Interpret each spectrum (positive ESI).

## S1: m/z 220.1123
92.0492 = 25.46% [C6H6N+] | 115.0537 = 19.53% [C9H7+] | 128.0618 = 25.76% [C10H8+•] | 143.0729 = 28.39% [C10H9N+•] | 203.0855 = 3.17% [C16H11+ loss of NH3] | 220.1125 = 100.00% [C16H14N+ (precursor)]
Best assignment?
The ion is C16H14N+. Eluted at 13.0 min.

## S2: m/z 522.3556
86.0957 = 18.65% [C5H12N+] | 104.1065 = 51.07% [C5H14NO+] | 124.9994 = 14.07% [C2H6O4P+] | 184.0732 = 100.00% [C5H15NO4P+] | 522.3547 = 46.61% [C26H53NO7P+ (precursor)]
Which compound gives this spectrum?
Fragments are those of a lysophosphatidylcholine. Mass fits LPC 18:1, C26H52NO7P, as [M+H]+. Eluted at 13.0 min.

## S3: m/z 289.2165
67.0546 = 4.90% [C5H7+] | 81.0688 = 18.01% [C6H9+] | 91.0538 = 68.12% [C7H7+] | 93.0694 = 23.07% [C7H9+] | 105.0699 = 56.45% [C8H9+] | 107.0855 = 10.71% [C8H11+] | 117.0695 = 23.07% [C9H9+] | 119.0855 = 43.48% [C9H11+] | 121.1008 = 9.89% [C9H13+] | 131.0853 = 29.54% [C10H11+] | 133.1010 = 35.89% [C10H13+] | 141.0702 = 10.62% [C11H9+] | 145.1011 = 26.25% [C11H13+] | 147.1171 = 16.94% [C11H15+] | 159.1169 = 20.09% [C12H15+] | 173.1328 = 27.78% [C13H17+] | 183.1177 = 8.84% | 197.1321 = 8.49% | 215.1799 = 7.08% [C16H23+ loss of C3H6O2] | 257.1902 = 25.00% [C18H25O+ loss of CH4O] | 289.2163 = 100.00% [C19H29O2+ (precursor)]
What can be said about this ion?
The ion is C19H29O2+. Eluted at 13.4 min.

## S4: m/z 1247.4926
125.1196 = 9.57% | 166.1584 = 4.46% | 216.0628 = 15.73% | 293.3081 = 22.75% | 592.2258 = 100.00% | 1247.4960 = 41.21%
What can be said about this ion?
Unknown. Eluted at 14.8 min.

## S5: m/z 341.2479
79.0536 = 16.91% [C6H7+] | 91.0536 = 35.64% [C7H7+] | 105.0697 = 27.32% [C8H9+] | 107.0854 = 11.95% [C8H11+] | 117.0697 = 34.11% [C9H9+] | 129.0697 = 28.32% [C10H9+] | 131.0852 = 35.94% [C10H11+] | 141.0697 = 10.08% [C11H9+] | 143.0856 = 28.17% [C11H11+] | 145.1006 = 26.10% [C11H13+] | 157.1009 = 24.83% [C12H13+] | 171.1177 = 21.97% | 185.1320 = 14.07% [C14H17+] | 199.1482 = 11.50% [C15H19+] | 209.1323 = 4.15% [C16H17+] | 213.1644 = 9.65% [C16H21+] | 225.1666 = 6.23% | 267.2109 = 15.80% [C20H27+ loss of C3H6O2] | 341.2473 = 100.00% [C23H33O2+ (precursor)]
Best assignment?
The ion is C23H33O2+. Eluted at 15.0 min.

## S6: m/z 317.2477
67.0539 = 5.88% [C5H7+] | 81.0694 = 14.84% [C6H9+] | 85.0647 = 2.84% [C5H9O+] | 91.0540 = 63.77% [C7H7+] | 93.0697 = 20.41% [C7H9+] | 95.0853 = 14.61% [C7H11+] | 105.0695 = 44.12% [C8H9+] | 107.0855 = 11.33% [C8H11+] | 109.1007 = 4.21% [C8H13+] | 117.0695 = 26.61% [C9H9+] | 119.0855 = 27.61% [C9H11+] | 121.1009 = 7.06% [C9H13+] | 129.0701 = 11.36% [C10H9+] | 131.0854 = 40.75% [C10H11+] | 133.1011 = 16.55% [C10H13+] | 135.0798 = 4.68% [C9H11O+] | 141.0699 = 11.81% [C11H9+] | 143.0855 = 7.61% [C11H11+] | 145.1011 = 21.64% [C11H13+] | 147.1167 = 10.08% [C11H15+] | 157.1011 = 7.06% [C12H13+] | 159.1168 = 13.49% [C12H15+] | 161.1324 = 7.16% [C12H17+] | 169.1013 = 10.71% [C13H13+] | 173.1327 = 7.89% [C13H17+] | 175.1480 = 12.15% [C13H19+] | 183.1171 = 13.40% | 187.1486 = 6.51% [C14H19+] | 197.1335 = 5.86% | 201.1634 = 8.19% [C15H21+] | 213.1637 = 3.19% [C16H21+] | 243.2110 = 7.72% [C18H27+ loss of C3H6O2] | 267.2110 = 22.63% [C20H27+ loss of CH6O2] | 285.2220 = 30.27% [C20H29O+ loss of CH4O] | 317.2474 = 100.00% [C21H33O2+ (precursor)]
What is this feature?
The ion is C21H33O2+. Eluted at 15.2 min.

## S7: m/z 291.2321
67.0536 = 5.24% [C5H7+] | 79.0538 = 22.96% [C6H7+] | 93.0695 = 39.89% [C7H9+] | 95.0852 = 26.98% [C7H11+] | 107.0854 = 25.00% [C8H11+] | 109.1012 = 12.89% [C8H13+] | 121.1013 = 27.32% [C9H13+] | 135.1167 = 19.58% [C10H15+] | 147.1169 = 14.95% [C11H15+] | 149.1326 = 14.66% [C11H17+] | 161.1329 = 8.61% [C12H17+] | 163.1477 = 12.01% [C12H19+] | 175.1479 = 14.00% [C13H19+] | 177.1643 = 3.23% [C13H21+] | 241.1956 = 9.86% [C18H25+ loss of CH6O2] | 291.2326 = 100.00% [C19H31O2+ (precursor)]
Which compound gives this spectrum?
The ion is C19H31O2+. Class: Fatty Acyls. Eluted at 16.6 min.

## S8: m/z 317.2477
67.0539 = 4.08% [C5H7+] | 81.0694 = 21.12% [C6H9+] | 91.0538 = 23.93% [C7H7+] | 105.0702 = 24.38% [C8H9+] | 107.0858 = 13.79% [C8H11+] | 119.0855 = 24.51% [C9H11+] | 133.1010 = 18.84% [C10H13+] | 135.1173 = 13.82% [C10H15+] | 147.1167 = 15.70% [C11H15+] | 149.1325 = 4.72% [C11H17+] | 159.1172 = 10.60% [C12H15+] | 161.1331 = 14.75% [C12H17+] | 173.1326 = 7.12% [C13H17+] | 175.1479 = 9.23% [C13H19+] | 189.1643 = 5.38% [C14H21+] | 201.1636 = 6.46% [C15H21+] | 243.2114 = 4.92% [C18H27+ loss of C3H6O2] | 285.2216 = 15.91% [C20H29O+ loss of CH4O] | 317.2484 = 100.00% [C21H33O2+ (precursor)]
What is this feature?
The ion is C21H33O2+. Eluted at 17.2 min.

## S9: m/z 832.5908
86.0959 = 10.83% [C5H12N+] | 104.1069 = 68.31% [C5H14NO+] | 105.1102 = 5.57% | 132.1018 = 34.86% [C6H14NO2+] | 184.0738 = 100.00% [C5H15NO4P+] | 185.0768 = 7.39% | 814.5836 = 4.60% | 832.5928 = 15.32% [C48H83NO8P+ (precursor)]
Annotation?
[M+H]+ of PC 40:7, C48H82NO8P (rule-based lipid annotation). Eluted at 17.5 min.

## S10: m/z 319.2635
67.0537 = 9.09% [C5H7+] | 81.0691 = 23.89% [C6H9+] | 93.0695 = 37.60% [C7H9+] | 105.0696 = 26.25% [C8H9+] | 121.1012 = 28.30% [C9H13+] | 123.1166 = 5.41% [C9H15+] | 133.1015 = 18.27% [C10H13+] | 135.1167 = 11.38% [C10H15+] | 147.1173 = 15.91% [C11H15+] | 149.1321 = 5.13% [C11H17+] | 157.1008 = 5.96% [C12H13+] | 161.1324 = 10.23% [C12H17+] | 171.1173 = 7.28% [C13H15+] | 177.1643 = 7.90% [C13H21+] | 185.1318 = 5.72% | 191.1809 = 4.61% | 203.1792 = 7.04% [C15H23+] | 245.2264 = 7.84% [C18H29+ loss of C3H6O2] | 287.2376 = 28.20% [C20H31O+ loss of CH4O] | 319.2635 = 100.00% [C21H35O2+ (precursor)]
Identity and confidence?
The ion is C21H35O2+. Eluted at 18.1 min.

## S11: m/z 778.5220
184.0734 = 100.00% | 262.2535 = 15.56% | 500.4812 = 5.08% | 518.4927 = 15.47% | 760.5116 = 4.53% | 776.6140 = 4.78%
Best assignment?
No confident match or formula. Eluted at 18.6 min.

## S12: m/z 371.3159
101.0594 = 41.14% [C5H9O2+] | 129.0546 = 100.00% [C6H9O3+] | 147.0652 = 24.48% [C6H11O4+] | 355.0692 = 4.53%
Annotation?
The ion is C22H43O4+. Eluted at 18.8 min.

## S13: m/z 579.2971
447.2176 = 5.96% [C29H27N4O+] | 449.2345 = 6.67% | 461.2332 = 11.69% [C30H29N4O+] | 536.2775 = 2.87% | 547.2706 = 33.64% [C34H35N4O3+ loss of CH4O] | 551.3013 = 5.64% [C34H39N4O3+ loss of CO] | 579.2958 = 100.00% [C35H39N4O4+ (precursor)]
Identity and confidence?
C35H39N4O4+; most likely C35H38N4O4 as [M+H]+. No structure assigned. Eluted at 18.8 min.
Structure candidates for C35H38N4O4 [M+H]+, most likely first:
  C=Cc1c2[nH]c(c1C)C=C1NC(=C3c4[nH]c(c(C)c4C(=O)C3C(=O)OC)C=c3[nH]c(c(C)c3CC)=C2)C(CCC=O)C1C 26%
  C=Cc1c2[nH]c(c1C)C=C1NC(=C3c4[nH]c(c(C)c4C(=O)C3C(=O)OC)C=c3[nH]c(c(C=O)c3CC)=C2)C(CCC)C1C 7%
  C=C1C(=O)c2c(C)c3cc4nc(cc5nc(cc6[nH]c(c1c2[nH]3)C(CCC(=O)OC)C6C)C(C)=C5COC)C(C)=C4CC 6%
  none of these 61%

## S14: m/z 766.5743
184.0733 = 100.00% [C5H15NO4P+] | 766.5723 = 13.06% [C44H81NO7P+ (precursor)]
What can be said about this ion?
The ion is C44H81NO7P+. Class: Glycerophospholipids. Eluted at 19.3 min.

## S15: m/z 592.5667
94.0647 = 8.18% [C6H8N+] | 262.2536 = 100.00% [C18H32N+] | 280.2635 = 16.58% [C18H34NO+] | 574.5551 = 53.76% [C38H72NO2+ loss of H2O]
Annotation?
C38H74NO3+; most likely C38H73NO3 as [M+H]+. No structure assigned. Eluted at 19.4 min.

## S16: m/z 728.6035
104.1068 = 90.92% [C5H14NO+] | 132.1016 = 24.80% [C6H14NO2+] | 178.1064 = 6.35% [C7H16NO4+] | 728.6018 = 100.00% [C42H82NO8+ (precursor)]
Which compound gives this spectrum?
Best ion formula, uncertain: C42H82NO8+. Eluted at 19.7 min.

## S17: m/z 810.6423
81.0693 = 4.03% [C6H9+] | 145.1017 = 4.63% [C11H13+] | 184.0736 = 100.00% [C5H15NO4P+] | 274.2537 = 12.45% [C19H32N+] | 630.5816 = 11.02% [C41H76NO3+] | 792.6321 = 18.81%
What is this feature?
Precursor ion composition C47H89NO7P+; no structure assigned. Eluted at 21.1 min.

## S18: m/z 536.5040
94.0648 = 11.06% [C6H8N+] | 250.2533 = 7.35% [C17H32N+] | 262.2531 = 100.00% [C18H32N+] | 280.2637 = 13.44% [C18H34NO+] | 500.4825 = 5.61% [C34H62NO+ loss of 2 H2O] | 518.4921 = 52.29% [C34H64NO2+ loss of H2O]
What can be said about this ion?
The ion is C34H66NO3+. Eluted at 21.5 min.

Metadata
Source: Montastraea cavernosa
MS platform: impact II
Preparation in this study: Syringe samples from corals extracted with solvent; LC-MS/MS on a Bruker impact II QTOF.
Sample metadata: material: coral syringe sample; health: apparently healthy
Study: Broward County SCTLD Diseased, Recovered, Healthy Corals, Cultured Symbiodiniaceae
